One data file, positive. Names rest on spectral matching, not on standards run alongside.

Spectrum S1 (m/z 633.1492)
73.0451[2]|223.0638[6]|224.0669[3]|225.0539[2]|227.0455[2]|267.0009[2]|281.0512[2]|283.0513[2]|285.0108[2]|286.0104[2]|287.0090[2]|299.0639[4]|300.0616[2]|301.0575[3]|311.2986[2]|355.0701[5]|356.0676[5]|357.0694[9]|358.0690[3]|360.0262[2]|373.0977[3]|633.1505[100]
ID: Unassigned. Elutes at 545 s.

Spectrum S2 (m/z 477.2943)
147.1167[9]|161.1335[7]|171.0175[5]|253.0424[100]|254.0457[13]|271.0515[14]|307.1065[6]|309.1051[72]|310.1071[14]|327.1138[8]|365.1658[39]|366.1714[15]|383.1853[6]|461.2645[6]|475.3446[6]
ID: No annotation. Elutes at 589 s.

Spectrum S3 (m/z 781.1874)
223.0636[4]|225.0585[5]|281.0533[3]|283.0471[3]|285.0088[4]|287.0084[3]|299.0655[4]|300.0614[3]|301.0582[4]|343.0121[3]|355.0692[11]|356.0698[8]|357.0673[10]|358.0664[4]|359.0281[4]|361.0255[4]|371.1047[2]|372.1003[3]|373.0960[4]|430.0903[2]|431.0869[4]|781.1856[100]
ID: Unassigned. Elutes at 602 s.

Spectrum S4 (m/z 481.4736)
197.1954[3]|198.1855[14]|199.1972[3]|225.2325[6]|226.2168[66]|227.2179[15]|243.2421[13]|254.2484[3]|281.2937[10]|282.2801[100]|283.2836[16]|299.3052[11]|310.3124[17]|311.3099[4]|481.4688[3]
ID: C30H61N2O2+; most likely C30H60N2O2 as [M+H]+. No structure assigned. Elutes at 605 s.
Fragment ions: 198.1855 = C12H24NO+; 225.2325 = C14H29N2+; 226.2168 = C14H28NO+; 282.2801 = C18H36NO+; 299.3052 = C18H39N2O+; 481.4688 = precursor
Possible structures for C30H60N2O2 [M+H]+ (probability): 18% CCCCCCCCCCCCCCCC(=O)NCCNC(=O)CCCCCCCCCCC (in silico); 82% not listed

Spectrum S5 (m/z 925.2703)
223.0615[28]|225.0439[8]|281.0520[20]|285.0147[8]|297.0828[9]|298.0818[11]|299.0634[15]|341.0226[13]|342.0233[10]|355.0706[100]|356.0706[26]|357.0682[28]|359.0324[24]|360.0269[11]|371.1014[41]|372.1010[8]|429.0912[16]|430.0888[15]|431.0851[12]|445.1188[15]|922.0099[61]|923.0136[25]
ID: Unassigned. Elutes at 659 s.

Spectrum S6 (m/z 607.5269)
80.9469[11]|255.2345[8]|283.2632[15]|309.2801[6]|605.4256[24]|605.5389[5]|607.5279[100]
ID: Not annotated. Elutes at 671 s.

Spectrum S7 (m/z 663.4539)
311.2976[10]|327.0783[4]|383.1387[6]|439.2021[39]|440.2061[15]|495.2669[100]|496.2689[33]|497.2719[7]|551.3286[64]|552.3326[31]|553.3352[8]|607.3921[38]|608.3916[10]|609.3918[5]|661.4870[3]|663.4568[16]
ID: [M+H]+ of Tris(2,4-di-tert-butylphenyl)phosphate (C42H63O4P); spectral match. CC(C)(C)c1ccc(OP(=O)(Oc2ccc(C(C)(C)C)cc2C(C)(C)C)Oc2ccc(C(C)(C)C)cc2C(C)(C)C)c(C(C)(C)C)c1 No standard was run, so an isomer is possible. Elutes at 681 s.
Fragment ions: 327.0783 = C18H16O4P+; 439.2021 = C26H32O4P+; 495.2669 = C30H40O4P+; 551.3286 = C34H48O4P+; 607.3921 = C38H56O4P+; 663.4568 = precursor

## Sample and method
Organism: Acinonyx jubatus
Mass spectrometer: maXis
Sample metadata: method: C18 UHPLC, maXis Q-TOF, positive mode; material: feces; treatment: beef-only diet; extract: 50% methanol
Project: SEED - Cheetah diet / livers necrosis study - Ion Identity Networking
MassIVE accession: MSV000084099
